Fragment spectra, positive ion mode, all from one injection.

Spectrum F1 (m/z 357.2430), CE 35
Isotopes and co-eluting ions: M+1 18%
339.295 <20>
339.232 <447> <C23H31O2+ loss of H2O>
339.161 <39>
334.867 <51>
301.181 <37>
301.147 <24>
283.169 <84> <C19H23O2+ loss of C4H10O>
275.164 <90> <C17H23O3+ loss of C6H10>
275.090 <24>
273.184 <98> <C18H25O2+ loss of C5H8O>
271.170 <118> <C18H23O2+ loss of C5H10O>
271.091 <28>
257.154 <750> <C17H21O2+>
255.285 <34>
255.175 <165> <C18H23O+>
253.718 <26>
235.967 <26>
235.133 <55> <C14H19O3+>
231.138 <167> <C15H19O2+>
219.174 <65> <C15H23O+>
214.110 <32>
214.077 <36>
207.176 <60>
205.123 <63> <C13H17O2+>
205.094 <30>
191.107 <146> <C12H15O2+>
182.855 <22>
151.112 <1000> <C10H15O+>
151.075 <93> <C9H11O2+>
129.084 <28>
121.066 <29>
Annotation: Composition C23H33O3+; not identified further. RT 84.3 min.

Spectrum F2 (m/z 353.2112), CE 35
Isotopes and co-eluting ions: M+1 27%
335.201 <364> <C23H27O2+ loss of H2O>
325.216 <50> <C22H29O2+ loss of CO>
311.165 <29>
297.149 <228> <C19H21O3+ loss of C4H8>
295.169 <56> <C20H23O2+ loss of C3H6O>
293.154 <51> <C20H21O2+ loss of C3H8O>
285.149 <166> <C18H21O3+ loss of C5H8>
283.170 <30>
279.138 <118> <C19H19O2+ loss of C4H10O>
273.148 <88> <C17H21O3+ loss of C6H8>
271.169 <377> <C18H23O2+ loss of C5H6O>
271.133 <39>
269.154 <486> <C18H21O2+ loss of C5H8O>
259.133 <36>
257.154 <102> <C17H21O2+ loss of C6H8O>
255.138 <1000> <C17H19O2+ loss of C6H10O>
253.159 <381> <C18H21O+>
253.122 <39>
245.117 <65> <C15H17O3+>
241.122 <49> <C16H17O2+>
239.144 <26>
229.123 <56> <C15H17O2+>
225.164 <98> <C17H21+>
217.122 <80> <C14H17O2+>
215.143 <95> <C15H19O+>
215.107 <98> <C14H15O2+>
205.122 <39>
203.143 <638> <C14H19O+>
203.107 <67> <C13H15O2+>
191.107 <375> <C12H15O2+>
189.091 <27>
163.112 <88> <C11H15O+>
161.096 <46> <C11H13O+>
151.075 <80> <C9H11O2+>
149.096 <64> <C10H13O+>
147.081 <55> <C10H11O+>
Annotation: Composition C23H29O3+; not identified further. RT 96.0 min.

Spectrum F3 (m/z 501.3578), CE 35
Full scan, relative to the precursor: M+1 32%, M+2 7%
483.348 <121> <C31H47O4+ loss of H2O>
461.375 <28>
445.333 <79> <C28H45O4+ loss of C3H4O>
427.321 <203> <C28H43O3+ loss of C3H6O2>
411.328 <36>
410.313 <74>
409.310 <1000> <C28H41O2+ loss of C3H8O3>
408.940 <21>
403.285 <88> <C25H39O4+ loss of C6H10O>
392.302 <38>
391.300 <402> <C28H39O+>
389.270 <66> <C24H37O4+>
381.316 <30>
381.281 <23>
381.069 <60>
373.806 <20>
334.879 <41>
327.232 <51> <C22H31O2+>
315.233 <46>
311.239 <47>
309.220 <27>
297.221 <40>
289.216 <76> <C19H29O2+>
271.191 <38>
269.175 <69> <C15H25O4+>
215.180 <52> <C16H23+>
211.149 <22>
195.138 <176> <C12H19O2+>
183.117 <35>
173.133 <32>
159.117 <114> <C12H15+>
149.133 <51> <C11H17+>
Annotation: Composition C31H49O5+; not identified further. RT 95.3 min.

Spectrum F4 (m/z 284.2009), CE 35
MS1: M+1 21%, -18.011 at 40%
265.194 <164>
256.262 <53>
256.206 <562> <C18H26N+ loss of CO>
242.190 <151> <C17H24N+ loss of C2H2O>
225.164 <149> <C17H21+ loss of C2H5NO>
219.762 <51>
219.749 <67>
200.107 <750> <C13H14NO+ loss of C6H12>
199.763 <48>
199.099 <258> <C13H13NO+•>
186.091 <229> <C12H12NO+ loss of C7H14>
173.132 <139> <C13H17+>
157.089 <1000> <C11H11N+•>
156.081 <265> <C11H10N+>
155.992 <42>
155.976 <54>
130.010 <51>
130.004 <52>
122.974 <42>
92.116 <56>
92.109 <49>
89.025 <48>
81.047 <61>
80.958 <45>
80.956 <47>
72.049 <41>
72.045 <58> <C3H6NO+>
70.951 <72>
Annotation: Composition C19H26NO+; not identified further. RT 87.9 min.

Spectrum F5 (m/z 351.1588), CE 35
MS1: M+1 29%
334.872 <25>
333.149 <77> <C22H21O3+ loss of H2O>
332.664 <20>
323.164 <155> <C21H23O3+ loss of CO>
315.737 <22>
293.117 <24>
229.050 <579> <C13H9O4+>
210.089 <26>
209.082 <20>
193.050 <219> <C10H9O4+>
191.034 <1000> <C10H7O4+>
187.112 <28>
177.055 <272> <C10H9O3+>
Annotation: Ion formula probably C22H23O4+. RT 94.7 min.

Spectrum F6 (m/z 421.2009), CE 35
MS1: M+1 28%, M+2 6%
403.191 <244> <C26H27O4+ loss of H2O>
394.086 <27>
373.031 <35>
363.160 <201> <C23H23O4+ loss of C3H6O>
337.144 <1000> <C21H21O4+ loss of C5H8O>
336.751 <35>
329.138 <131> <C19H21O5+ loss of C7H8>
329.069 <41>
319.133 <178> <C21H19O3+>
315.724 <88>
302.980 <29>
299.888 <36>
299.092 <232> <C17H15O5+>
298.988 <35>
298.961 <33>
287.092 <121> <C16H15O5+>
279.103 <50> <C18H15O3+>
279.038 <38>
271.171 <35>
261.076 <90> <C14H13O5+>
247.169 <76> <C16H23O2+>
247.097 <101> <C14H15O4+>
247.042 <41>
245.081 <548> <C14H13O4+>
235.097 <94> <C13H15O4+>
233.081 <68> <C13H13O4+>
219.101 <28>
217.085 <73> <C13H13O3+>
166.128 <29>
166.105 <35>
163.039 <38>
163.033 <37>
160.048 <39>
150.027 <36>
148.055 <31>
146.089 <28>
Annotation: Ion formula probably C26H29O5+. RT 95.0 min.

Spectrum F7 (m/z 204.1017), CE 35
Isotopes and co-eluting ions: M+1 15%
204.102 <1000> <precursor>
189.078 <237> <C11H11NO2+•>
188.071 <11> <C11H10NO2+ loss of CH4>
174.055 <15> <C10H8NO2+ loss of C2H6>
163.075 <5>
163.063 <15>
154.885 <5>
148.051 <10>
147.068 <9>
122.118 <6>
107.913 <7>
83.913 <7>
59.082 <5>
Annotation: Composition C12H14NO2+; not identified further. RT 82.3 min.

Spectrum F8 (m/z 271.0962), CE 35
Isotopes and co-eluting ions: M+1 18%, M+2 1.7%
204.037 <38>
203.034 <1000> <C11H7O4+ loss of C5H8>
Annotation: Composition C16H15O4+; not identified further. Likely class: Coumarins and derivatives. RT 87.2 min.
Candidates for C16H14O4 [M+H]+, with the chance of each: 19% Imperatorin, CC(C)=CCOc1c2occc2cc2ccc(=O)oc12 | 11% isoimperatorin, CC(C)=CCOc1c2ccoc2cc2oc(=O)ccc12 | 70% other

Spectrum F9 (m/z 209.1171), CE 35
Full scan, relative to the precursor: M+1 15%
209.117 <152> <precursor>
194.094 <584> <C11H14O3+•>
181.086 <501> <C10H13O3+ loss of C2H4>
178.099 <58>
177.091 <113> <C11H13O2+ loss of CH4O>
168.078 <1000> <C9H12O3+•>
162.068 <30>
149.096 <43> <C10H13O+ loss of C2H4O2>
Annotation: Composition C12H17O3+; not identified further. Likely class: Phenol ethers. RT 78.8 min.

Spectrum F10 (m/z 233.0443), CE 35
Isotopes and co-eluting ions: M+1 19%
233.045 <905> <precursor>
218.021 <528> <C11H6O5+•>
205.050 <116> <C11H9O4+ loss of CO>
189.055 <51> <C11H9O3+ loss of CO2>
173.023 <1000>
Annotation: C12H9O5+; most likely C12H8O5 as [M+H]+. No structure assigned. Likely class: Coumarins and derivatives. RT 86.7 min.
Candidates for C12H8O5 [M+H]+, with the chance of each: 16% COc1c2c(cc3ccc(=O)oc13)C1OC1O2 | 8% 8-Hydroxybergapten, COc1c2ccoc2c(O)c2oc(=O)ccc12 | 4% 5-Hydroxyxanthotoxin, COc1c2occc2c(O)c2ccc(=O)oc12 | 72% other

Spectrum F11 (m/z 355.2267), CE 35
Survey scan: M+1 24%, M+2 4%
338.220 <221>
337.216 <123> <C23H29O2+ loss of H2O>
300.167 <79>
299.165 <77> <C19H23O3+ loss of C4H8>
296.172 <34>
282.157 <49>
281.153 <30>
274.188 <60>
274.151 <23>
273.185 <55> <C18H25O2+ loss of C5H6O>
273.148 <20>
272.173 <53>
271.169 <45> <C18H23O2+ loss of C5H8O>
258.157 <458>
257.153 <529> <C17H21O2+ loss of C6H10O>
256.178 <75>
255.174 <67> <C18H23O+>
255.138 <22>
232.141 <100>
231.138 <120> <C15H19O2+>
230.126 <21>
229.122 <34>
218.162 <26>
217.159 <34>
215.107 <24>
206.125 <46>
205.159 <23>
205.122 <79> <C13H17O2+>
192.110 <198>
191.107 <365> <C12H15O2+>
151.075 <28>
150.099 <762>
149.096 <1000> <C10H13O+>
Annotation: Composition C23H31O3+; not identified further. This ion alone may not settle the call. RT 83.3 min.

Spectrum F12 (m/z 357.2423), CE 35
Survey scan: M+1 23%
339.233 <178> <C23H31O2+ loss of H2O>
301.180 <69> <C19H25O3+ loss of C4H8>
287.164 <64> <C18H23O3+ loss of C5H10>
283.170 <57> <C19H23O2+ loss of C4H10O>
273.190 <24>
273.149 <322> <C17H21O3+ loss of C6H12>
259.169 <1000> <C17H23O2+ loss of C6H10O>
259.133 <59> <C16H19O3+ loss of C7H14>
257.190 <248> <C18H25O+>
257.154 <49> <C17H21O2+>
247.134 <33>
241.159 <136> <C17H21O+>
233.117 <42> <C14H17O3+>
227.872 <25>
221.118 <51> <C13H17O3+>
207.175 <54> <C14H23O+>
205.123 <58> <C13H17O2+>
203.107 <42> <C13H15O2+>
191.107 <398> <C12H15O2+>
175.112 <28>
161.096 <33>
151.075 <73> <C9H11O2+>
149.133 <26>
Annotation: Composition C23H33O3+; not identified further. RT 88.4 min.

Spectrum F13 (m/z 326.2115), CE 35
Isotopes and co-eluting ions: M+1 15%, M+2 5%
315.734 <31>
308.201 <265> <C21H26NO+ loss of H2O>
298.217 <152> <C20H28NO+ loss of CO>
284.201 <603> <C19H26NO+ loss of C2H2O>
283.193 <433> <C19H25NO+•>
282.186 <38>
280.207 <30>
269.148 <125>
268.170 <65> <C18H22NO+ loss of C3H6O>
268.145 <29>
266.191 <175> <C19H24N+ loss of C2H4O2>
256.205 <33>
255.198 <40>
254.191 <34>
254.154 <26>
241.110 <75>
240.232 <23>
240.175 <126> <C17H22N+ loss of C4H6O2>
240.138 <68> <C16H18NO+ loss of C5H10O>
228.102 <85> <C14H14NO2+ loss of C7H14>
227.094 <230> <C14H13NO2+•>
226.123 <131> <C15H16NO+>
226.086 <27>
212.107 <49> <C14H14NO+>
212.072 <24>
210.091 <45> <C14H12NO+>
209.086 <32>
200.107 <37>
199.100 <63>
198.091 <1000> <C13H12NO+>
186.222 <40>
184.076 <57> <C12H10NO+>
182.097 <72> <C13H12N+>
144.090 <26>
Annotation: C21H28NO2+; most likely C21H27NO2 as [M+H]+. No structure assigned. RT 96.9 min.

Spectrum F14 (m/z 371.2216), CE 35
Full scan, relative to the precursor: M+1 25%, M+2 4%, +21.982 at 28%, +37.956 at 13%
354.319 <142>
354.216 <81>
353.315 <55>
353.259 <45>
353.211 <756> <C23H29O3+ loss of H2O>
322.979 <49>
322.907 <49>
322.880 <46>
318.190 <59>
318.115 <49>
315.738 <140>
308.982 <57>
297.149 <223> <C19H21O3+ loss of C4H10O>
273.148 <170> <C17H21O3+ loss of C6H10O>
272.173 <152>
271.169 <1000> <C18H23O2+>
270.999 <56>
258.029 <73>
257.155 <92>
253.159 <433> <C18H21O+>
253.132 <59>
247.133 <316> <C15H19O3+>
231.137 <190> <C15H19O2+>
229.121 <138> <C15H17O2+>
222.771 <66>
221.153 <344> <C14H21O2+>
210.267 <50>
210.244 <59>
210.233 <48>
205.122 <396> <C13H17O2+>
165.091 <578> <C10H13O2+>
165.069 <61>
151.075 <138> <C9H11O2+>
93.091 <47>
90.083 <44>
90.080 <42>
Annotation: Composition C23H31O4+; not identified further. RT 96.0 min.

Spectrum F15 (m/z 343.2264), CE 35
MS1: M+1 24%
325.216 <158> <C22H29O2+ loss of H2O>
287.164 <168> <C18H23O3+ loss of C4H8>
273.148 <31>
269.153 <74> <C18H21O2+ loss of C4H10O>
261.185 <70> <C17H25O2+ loss of C5H6O>
259.170 <26>
259.133 <184> <C16H19O3+ loss of C6H12>
246.156 <23>
245.154 <1000> <C16H21O2+ loss of C6H10O>
245.117 <42> <C15H17O3+ loss of C7H14>
243.174 <72> <C17H23O+>
243.138 <52> <C16H19O2+>
229.122 <22>
227.143 <182> <C16H19O+>
225.127 <32>
207.174 <58> <C14H23O+>
207.102 <38>
191.107 <88> <C12H15O2+>
189.091 <35>
177.091 <366> <C11H13O2+>
163.076 <39>
149.133 <49> <C11H17+>
Annotation: Composition C22H31O3+; not identified further. RT 84.6 min.

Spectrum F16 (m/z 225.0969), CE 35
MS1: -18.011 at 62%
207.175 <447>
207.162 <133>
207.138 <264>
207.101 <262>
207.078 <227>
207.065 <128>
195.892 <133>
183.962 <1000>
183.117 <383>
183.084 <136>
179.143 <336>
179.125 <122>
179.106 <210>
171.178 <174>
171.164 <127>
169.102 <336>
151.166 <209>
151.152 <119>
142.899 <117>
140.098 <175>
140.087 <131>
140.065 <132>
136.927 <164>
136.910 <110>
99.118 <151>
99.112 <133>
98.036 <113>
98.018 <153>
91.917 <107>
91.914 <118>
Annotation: Unknown. RT 91.6 min.

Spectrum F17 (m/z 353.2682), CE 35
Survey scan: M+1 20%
335.258 <158> <C21H35O3+ loss of H2O>
317.248 <29>
279.232 <179> <C18H31O2+ loss of C3H6O2>
263.237 <38>
261.221 <1000> <C18H29O+ loss of C3H8O3>
243.211 <322> <C18H27+>
Annotation: Composition C21H37O4+; not identified further. Likely class: Glycerolipids. RT 81.2 min.

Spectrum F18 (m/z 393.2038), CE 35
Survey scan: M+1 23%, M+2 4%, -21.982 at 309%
393.204 <1000> <precursor>
378.180 <156> <C22H27NaO4+•>
375.193 <41> <C23H28NaO3+ loss of H2O>
374.965 <11>
307.889 <10>
307.868 <10>
307.784 <12>
307.760 <11>
295.146 <12>
295.130 <34> <C17H20NaO3+ loss of C6H10O>
258.269 <10>
243.985 <10>
243.928 <9>
243.864 <10>
231.084 <10>
226.097 <64> <C13H15NaO2+•>
180.884 <9>
180.872 <10>
176.226 <12>
146.048 <9>
140.979 <10>
120.858 <9>
120.856 <12>
Annotation: Composition C23H30NaO4+; not identified further. This ion alone may not settle the call. RT 95.8 min.

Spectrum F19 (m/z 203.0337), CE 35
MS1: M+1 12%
203.034 <1000> <precursor>
175.039 <71> <C10H7O3+ loss of CO>
159.044 <356> <C10H7O2+ loss of CO2>
147.044 <149> <C9H7O2+ loss of C2O2>
131.049 <19> <C9H7O+ loss of C2O3>
Annotation: Composition C11H7O4+; not identified further. Likely class: Coumarins and derivatives. RT 87.3 min.

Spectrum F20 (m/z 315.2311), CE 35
283.206 <534> <C20H27O+ loss of CH4O>
269.136 <30>
269.090 <42>
265.195 <202> <C20H25+ loss of CH6O2>
255.224 <25>
255.210 <67> <C19H27+ loss of C2H4O2>
237.848 <32>
237.830 <26>
186.952 <45>
175.148 <1000> <C13H19+>
173.133 <797> <C13H17+>
168.925 <34>
168.902 <34>
167.902 <38>
167.868 <27>
167.828 <36>
164.878 <26>
151.112 <169> <C10H15O+>
143.138 <25>
143.117 <28>
143.112 <27>
141.851 <34>
138.895 <34>
133.944 <25>
98.117 <38>
98.113 <35>
77.094 <29>
Annotation: Composition C21H31O2+; not identified further. RT 93.4 min.
Candidates for C21H30O2 [M+H]+, with the chance of each: 13% COC(=O)C=C(C)C=CC=C(C)C=CC1C(C)=CCCC1(C)C (in silico) | 87% other

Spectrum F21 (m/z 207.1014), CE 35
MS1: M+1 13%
207.101 <1000> <precursor>
192.078 <134> <C11H12O3+•>
179.107 <67> <C11H15O2+ loss of CO>
177.091 <121> <C11H13O2+ loss of CH2O>
176.083 <664> <C11H12O2+•>
175.075 <76> <C11H11O2+ loss of CH4O>
151.075 <44> <C9H11O2+ loss of C3H4O>
147.080 <19>
Annotation: Composition C12H15O3+; not identified further. RT 86.1 min.

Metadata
Listed for the study as a whole: Petroselinum crispum, blank sample
MS platform: LTQ-FT (Thermo Fisher Scientific)
Run details: tissue: shoot; cultivar: Paramount; organism: Petroselinum crispum
Data set: LC-MS analysis of parsley
